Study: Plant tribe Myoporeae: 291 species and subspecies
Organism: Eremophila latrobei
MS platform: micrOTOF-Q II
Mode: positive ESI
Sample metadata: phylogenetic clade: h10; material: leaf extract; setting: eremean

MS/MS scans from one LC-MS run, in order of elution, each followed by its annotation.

{"spectrumId": 1, "retentionTimeS": 304, "precursorCharge": "1+", "precursor": 475.1404, "ions": [[119.0519, 3], [134.0863, 3], [141.0177, 5, "C6H5O4+"], [147.0439, 3], [175.0368, 12, "C10H7O3+"], [207.0660, 100, "C11H11O4+"], [208.0710, 20], [265.1444, 3]]}
The ion is C20H27O13+. Likely class: Organooxygen compounds.

{"spectrumId": 2, "retentionTimeS": 406, "precursorCharge": "1+", "precursor": 509.1213, "ions": [[85.0279, 12, "C4H5O2+"], [91.0368, 2], [97.0273, 3], [99.0440, 2], [127.0422, 5], [145.0473, 4], [149.1015, 3], [207.0613, 3], [293.1390, 2], [311.1538, 3], [347.0749, 100, "C17H15O8+"], [348.0775, 26], [349.0903, 5, "C17H17O8+"]]}
Ion C23H25O13+, likely [M+H]+ of C23H24O13; structure open. Likely class: Flavonoids.

{"spectrumId": 3, "retentionTimeS": 411, "precursorCharge": "1+", "precursor": 369.1211, "ions": [[81.0352, 11, "C5H5O+"], [85.0271, 8, "C4H5O2+"], [109.0319, 4], [119.0533, 7], [121.0998, 4, "C9H13+"], [147.0433, 10, "C9H7O2+"], [175.0378, 53, "C10H7O3+"], [176.0389, 10], [192.0663, 7], [203.0728, 5], [207.0648, 100, "C11H11O4+"], [208.0669, 13], [209.0604, 5, "C14H9O2+"], [298.0395, 4]]}
The ion is C17H21O9+. Likely class: Cinnamic acids and derivatives.

{"spectrumId": 4, "retentionTimeS": 514, "precursorCharge": "1+", "precursor": 645.2090, "ions": [[79.0565, 6], [81.0706, 28, "C6H9+"], [121.1038, 9], [145.0466, 9], [149.0956, 91, "C10H13O+"], [150.0980, 11], [167.1072, 61, "C10H15O2+"], [293.1385, 25, "C16H21O5+"], [294.1281, 6], [311.1507, 26, "C16H23O6+"], [312.1538, 6], [317.0657, 100, "C16H13O7+"], [318.0717, 18], [329.1565, 31]]}
Ion C32H37O14+, likely [M+H]+ of C32H36O14; structure open. Likely class: Flavonoids.
Candidates for C32H36O14 [M+H]+, with the chance of each: COc1cc(-c2oc3cc(O)cc(O)c3c(=O)c2OC2OC(COC(=O)C3=CCC(C(C)(C)O)CC3)C(O)C(O)C2O)ccc1O (in silico), p=17%; something else, p=83%

{"spectrumId": 5, "retentionTimeS": 695, "precursorCharge": "1+", "precursor": 150.0911, "ions": [[77.0371, 36, "C6H5+ (C3H7NO lost)"], [79.0531, 79, "C6H7+ (C3H5NO lost)"], [80.0601, 5], [81.0323, 57, "C5H5O+ (C4H7N lost)"], [81.0693, 100, "C6H9+ (C3H3NO lost)"], [82.0726, 10], [91.0542, 48, "C7H7+ (C2H5NO lost)"], [92.0587, 5], [93.0718, 12], [105.0689, 6, "C8H9+ (CH3NO lost)"], [107.0498, 7, "C7H7O+ (C2H5N lost)"], [115.0532, 10, "C9H7+ (H2O + NH3 lost)"], [116.0612, 6], [131.0838, 7]]}
The ion is C9H12NO+.

{"spectrumId": 6, "retentionTimeS": 696, "precursorCharge": "1+", "precursor": 150.0932, "ions": [[65.0384, 6, "C5H5+ (C4H7NO lost)"], [69.0351, 5, "C4H5O+ (C5H7N lost)"], [77.0377, 19, "C6H5+ (C3H7NO lost)"], [79.0542, 36, "C6H7+ (C3H5NO lost)"], [80.0582, 7], [81.0329, 41, "C5H5O+ (C4H7N lost)"], [81.0692, 100, "C6H9+ (C3H3NO lost)"], [82.0715, 13], [91.0537, 42, "C7H7+ (C2H5NO lost)"], [93.0720, 7], [95.0486, 6, "C6H7O+ (C3H5N lost)"], [105.0706, 12, "C8H9+ (CH3NO lost)"], [107.0488, 7, "C7H7O+ (C2H5N lost)"], [116.0645, 7]]}
The ion is C9H12NO+.

{"spectrumId": 7, "retentionTimeS": 1149, "precursorCharge": "1+", "precursor": 279.2309, "ions": [[67.0546, 78, "C5H7+"], [68.0585, 6], [77.0388, 6, "C6H5+"], [79.0529, 12, "C6H7+"], [81.0687, 86, "C6H9+"], [93.0703, 11, "C7H9+"], [95.0854, 100, "C7H11+"], [96.0897, 7], [105.0705, 8, "C8H9+"], [109.0997, 54, "C8H13+"], [119.0838, 7, "C9H11+"], [121.1011, 8, "C9H13+"], [123.1168, 17, "C9H15+"], [137.1334, 7, "C10H17+"]]}
The ion is C18H31O2+.
